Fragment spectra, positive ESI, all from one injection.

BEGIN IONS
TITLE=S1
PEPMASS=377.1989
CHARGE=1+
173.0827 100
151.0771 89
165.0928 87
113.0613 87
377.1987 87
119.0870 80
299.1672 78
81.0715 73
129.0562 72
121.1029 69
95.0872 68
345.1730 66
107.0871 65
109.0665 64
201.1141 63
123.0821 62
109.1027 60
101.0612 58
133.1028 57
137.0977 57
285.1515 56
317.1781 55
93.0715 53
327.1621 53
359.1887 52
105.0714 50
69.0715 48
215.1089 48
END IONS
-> The ion is C21H29O6+. Retention time: 10.0 min.
Peak formulas, by exact mass: 69.0715: C5H9+ | 81.0715: C6H9+ | 93.0715: C7H9+ | 95.0872: C7H11+ | 101.0612: C5H9O2+ | 105.0714: C8H9+ | 107.0871: C8H11+ | 109.0665: C7H9O+ | 109.1027: C8H13+ | 113.0613: C6H9O2+ | 119.0870: C9H11+ | 129.0562: C6H9O3+ | 137.0977: C9H13O+ | 151.0771: C9H11O2+ | 165.0928: C10H13O2+ | 173.0827: C8H13O4+ | 201.1141: C10H17O4+ | 215.1089: C14H15O2+ | 285.1515: C18H21O3+ loss of C3H8O3 | 299.1672: C19H23O3+ loss of C2H6O3 | 317.1781: C19H25O4+ loss of C2H4O2 | 327.1621: C20H23O4+ loss of CH6O2 | 345.1730: C20H25O5+ loss of CH4O | 359.1887: C21H27O5+ loss of H2O | 377.1987: C21H29O6+ (precursor)

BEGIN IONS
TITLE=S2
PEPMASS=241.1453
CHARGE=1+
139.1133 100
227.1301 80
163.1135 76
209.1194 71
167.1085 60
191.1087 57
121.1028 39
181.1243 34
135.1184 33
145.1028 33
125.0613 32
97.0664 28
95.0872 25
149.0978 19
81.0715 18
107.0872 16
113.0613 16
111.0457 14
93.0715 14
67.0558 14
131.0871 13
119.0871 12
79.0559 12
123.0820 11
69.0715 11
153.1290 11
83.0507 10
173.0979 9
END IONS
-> The ion is C13H21O4+. Retention time: 10.0 min.
Peak formulas, by exact mass: 67.0558: C5H7+ | 69.0715: C5H9+ | 79.0559: C6H7+ | 81.0715: C6H9+ | 83.0507: C5H7O+ | 93.0715: C7H9+ | 95.0872: C7H11+ | 97.0664: C6H9O+ | 107.0872: C8H11+ | 111.0457: C6H7O2+ | 113.0613: C6H9O2+ | 119.0871: C9H11+ | 125.0613: C7H9O2+ | 131.0871: C10H11+ | 135.1184: C10H15+ | 139.1133: C9H15O+ | 149.0978: C10H13O+ loss of C3H8O3 | 153.1290: C10H17O+ loss of C3H4O3 | 163.1135: C11H15O+ loss of C2H6O3 | 167.1085: C10H15O2+ loss of C3H6O2 | 173.0979: C12H13O+ loss of CH8O3 | 181.1243: C11H17O2+ loss of C2H4O2 | 191.1087: C12H15O2+ loss of CH6O2 | 209.1194: C12H17O3+ loss of CH4O | 227.1301: C12H19O4+ loss of CH2

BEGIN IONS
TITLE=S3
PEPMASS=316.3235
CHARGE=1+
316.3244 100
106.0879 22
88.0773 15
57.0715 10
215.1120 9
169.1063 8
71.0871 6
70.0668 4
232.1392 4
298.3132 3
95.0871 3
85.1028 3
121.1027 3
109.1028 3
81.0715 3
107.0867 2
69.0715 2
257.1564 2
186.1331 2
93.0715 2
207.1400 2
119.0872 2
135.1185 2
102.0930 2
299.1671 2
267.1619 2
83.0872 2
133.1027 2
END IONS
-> The ion is C19H42NO2+. Retention time: 10.0 min.
Peak formulas, by exact mass: 57.0715: C4H9+ | 69.0715: C5H9+ | 70.0668: C4H8N+ | 71.0871: C5H11+ | 81.0715: C6H9+ | 83.0872: C6H11+ | 85.1028: C6H13+ | 88.0773: C4H10NO+ | 93.0715: C7H9+ | 95.0871: C7H11+ | 102.0930: C5H12NO+ | 106.0879: C4H12NO2+ | 107.0867: C8H11+ | 109.1028: C8H13+ | 135.1185: C10H15+ | 298.3132: C19H40NO+ loss of H2O | 316.3244: C19H42NO2+ (precursor)
Possible structures (probability): 2-[2-hydroxyethyl(pentadecyl)amino]ethanol, CCCCCCCCCCCCCCCN(CCO)CCO as [M+H]+, p=0.20 | Methyl stearate, CCCCCCCCCCCCCCCCCC(=O)OC as [M+NH4]+, p=0.11 | FA 19:0, CCCCCCCCCCCCCCCCCCC(=O)O as [M+NH4]+, p=0.10 | not listed, p=0.59

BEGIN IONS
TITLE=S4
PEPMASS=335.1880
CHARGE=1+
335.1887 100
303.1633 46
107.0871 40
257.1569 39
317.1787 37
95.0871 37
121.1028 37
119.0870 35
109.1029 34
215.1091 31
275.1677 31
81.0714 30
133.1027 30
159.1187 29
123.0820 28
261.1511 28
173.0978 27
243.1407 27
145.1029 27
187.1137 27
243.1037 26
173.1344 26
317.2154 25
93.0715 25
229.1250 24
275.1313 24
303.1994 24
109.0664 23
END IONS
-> The ion is C19H27O5+. Retention time: 10.0 min.
Peak formulas, by exact mass: 81.0714: C6H9+ | 93.0715: C7H9+ | 95.0871: C7H11+ | 107.0871: C8H11+ | 109.0664: C7H9O+ | 109.1029: C8H13+ | 119.0870: C9H11+ | 159.1187: C12H15+ | 173.0978: C12H13O+ | 173.1344: C13H17+ | 187.1137: C13H15O+ | 215.1091: C14H15O2+ | 229.1250: C15H17O2+ | 243.1407: C16H19O2+ loss of C3H8O3 | 257.1569: C17H21O2+ loss of C2H6O3 | 261.1511: C16H21O3+ loss of C3H6O2 | 275.1313: C16H19O4+ loss of C3H8O | 275.1677: C17H23O3+ loss of C2H4O2 | 303.1633: C18H23O4+ loss of CH4O | 317.1787: C19H25O4+ loss of H2O | 335.1887: C19H27O5+ (precursor)

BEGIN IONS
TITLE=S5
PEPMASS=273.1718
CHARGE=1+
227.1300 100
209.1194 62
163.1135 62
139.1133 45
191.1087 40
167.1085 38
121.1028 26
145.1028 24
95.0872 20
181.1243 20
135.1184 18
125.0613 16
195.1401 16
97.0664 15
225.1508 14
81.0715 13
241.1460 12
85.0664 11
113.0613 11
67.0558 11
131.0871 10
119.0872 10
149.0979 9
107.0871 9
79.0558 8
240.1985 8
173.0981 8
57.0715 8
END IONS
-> Likely formula C14H24O5 ([M+H]+, ion C14H25O5+). Retention time: 10.0 min.
Peak formulas, by exact mass: 57.0715: C4H9+ | 67.0558: C5H7+ | 79.0558: C6H7+ | 81.0715: C6H9+ | 85.0664: C5H9O+ | 95.0872: C7H11+ | 97.0664: C6H9O+ | 107.0871: C8H11+ | 113.0613: C6H9O2+ | 119.0872: C9H11+ | 125.0613: C7H9O2+ | 131.0871: C10H11+ | 135.1184: C10H15+ | 139.1133: C9H15O+ | 149.0979: C10H13O+ | 163.1135: C11H15O+ | 167.1085: C10H15O2+ | 173.0981: C12H13O+ | 181.1243: C11H17O2+ loss of C3H8O3 | 191.1087: C12H15O2+ loss of C2H10O3 | 195.1401: C12H19O2+ loss of C2H6O3 | 209.1194: C12H17O3+ loss of C2H8O2 | 225.1508: C13H21O3+ loss of CH4O2 | 227.1300: C12H19O4+ loss of C2H6O | 241.1460: C13H21O4+ loss of CH4O

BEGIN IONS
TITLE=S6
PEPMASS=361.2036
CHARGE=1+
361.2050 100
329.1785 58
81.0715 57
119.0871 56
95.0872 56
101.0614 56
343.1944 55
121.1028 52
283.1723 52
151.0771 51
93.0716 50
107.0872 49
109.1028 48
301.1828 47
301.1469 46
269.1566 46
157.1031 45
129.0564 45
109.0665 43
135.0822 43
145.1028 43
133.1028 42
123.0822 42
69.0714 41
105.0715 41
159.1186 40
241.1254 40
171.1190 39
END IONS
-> The ion is C21H29O5+. Retention time: 10.0 min.
Peak formulas, by exact mass: 69.0714: C5H9+ | 81.0715: C6H9+ | 93.0716: C7H9+ | 95.0872: C7H11+ | 101.0614: C5H9O2+ | 105.0715: C8H9+ | 107.0872: C8H11+ | 109.0665: C7H9O+ | 109.1028: C8H13+ | 119.0871: C9H11+ | 129.0564: C6H9O3+ | 151.0771: C9H11O2+ | 157.1031: C12H13+ | 159.1186: C12H15+ | 171.1190: C13H15+ | 241.1254: C16H17O2+ | 269.1566: C18H21O2+ loss of C3H8O3 | 283.1723: C19H23O2+ loss of C2H6O3 | 301.1469: C18H21O4+ loss of C3H8O | 301.1828: C19H25O3+ loss of C2H4O2 | 329.1785: C20H25O4+ loss of CH4O | 343.1944: C21H27O4+ loss of H2O | 361.2050: C21H29O5+ (precursor)

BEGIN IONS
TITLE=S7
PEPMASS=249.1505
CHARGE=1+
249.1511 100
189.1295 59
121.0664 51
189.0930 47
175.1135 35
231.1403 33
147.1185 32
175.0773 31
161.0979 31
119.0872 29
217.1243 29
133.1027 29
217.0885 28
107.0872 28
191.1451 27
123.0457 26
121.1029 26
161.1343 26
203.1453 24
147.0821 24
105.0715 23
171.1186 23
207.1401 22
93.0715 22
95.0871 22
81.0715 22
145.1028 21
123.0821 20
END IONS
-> The ion is C15H21O3+. Retention time: 10.0 min.
Peak formulas, by exact mass: 81.0715: C6H9+ | 93.0715: C7H9+ | 95.0871: C7H11+ | 105.0715: C8H9+ | 107.0872: C8H11+ | 119.0872: C9H11+ | 121.0664: C8H9O+ | 123.0457: C7H7O2+ | 147.0821: C10H11O+ | 147.1185: C11H15+ | 161.0979: C11H13O+ loss of C4H8O2 | 161.1343: C12H17+ loss of C3H4O3 | 171.1186: C13H15+ loss of C2H6O3 | 175.0773: C11H11O2+ loss of C4H10O | 175.1135: C12H15O+ loss of C3H6O2 | 189.0930: C12H13O2+ loss of C3H8O | 189.1295: C13H17O+ loss of C2H4O2 | 191.1451: C13H19O+ loss of C2H2O2 | 203.1453: C14H19O+ loss of CH2O2 | 207.1401: C13H19O2+ loss of C2H2O | 217.1243: C14H17O2+ loss of CH4O | 231.1403: C15H19O2+ loss of H2O | 249.1511: C15H21O3+ (precursor)

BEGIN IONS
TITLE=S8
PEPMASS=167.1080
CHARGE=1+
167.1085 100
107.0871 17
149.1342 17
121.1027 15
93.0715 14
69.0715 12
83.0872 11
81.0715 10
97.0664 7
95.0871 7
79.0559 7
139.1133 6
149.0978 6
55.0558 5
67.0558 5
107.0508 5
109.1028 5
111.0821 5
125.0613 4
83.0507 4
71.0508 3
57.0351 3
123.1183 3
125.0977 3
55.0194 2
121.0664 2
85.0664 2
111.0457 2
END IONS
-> The ion is C10H15O2+. Retention time: 10.0 min.
Peak formulas, by exact mass: 55.0194: C3H3O+ | 55.0558: C4H7+ | 57.0351: C3H5O+ | 67.0558: C5H7+ | 69.0715: C5H9+ loss of C5H6O2 | 71.0508: C4H7O+ loss of C6H8O | 79.0559: C6H7+ loss of C4H8O2 | 81.0715: C6H9+ loss of C4H6O2 | 83.0507: C5H7O+ loss of C5H8O | 83.0872: C6H11+ loss of C4H4O2 | 85.0664: C5H9O+ loss of C5H6O | 93.0715: C7H9+ loss of C3H6O2 | 95.0871: C7H11+ loss of C3H4O2 | 97.0664: C6H9O+ loss of C4H6O | 107.0508: C7H7O+ loss of C3H8O | 107.0871: C8H11+ loss of C2H4O2 | 109.1028: C8H13+ loss of C2H2O2 | 111.0457: C6H7O2+ loss of C4H8 | 111.0821: C7H11O+ loss of C3H4O | 121.0664: C8H9O+ loss of C2H6O | 123.1183: C9H15+ loss of CO2 | 125.0613: C7H9O2+ loss of C3H6 | 125.0977: C8H13O+ loss of C2H2O | 139.1133: C9H15O+ loss of CO | 149.0978: C10H13O+ loss of H2O | 167.1085: C10H15O2+ (precursor)

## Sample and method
Listed for the study as a whole: Synechococcus, environmental samples
Acquired on: Q Exactive
Sample: material: marine DOM; method: Pos mode, MS2
Title: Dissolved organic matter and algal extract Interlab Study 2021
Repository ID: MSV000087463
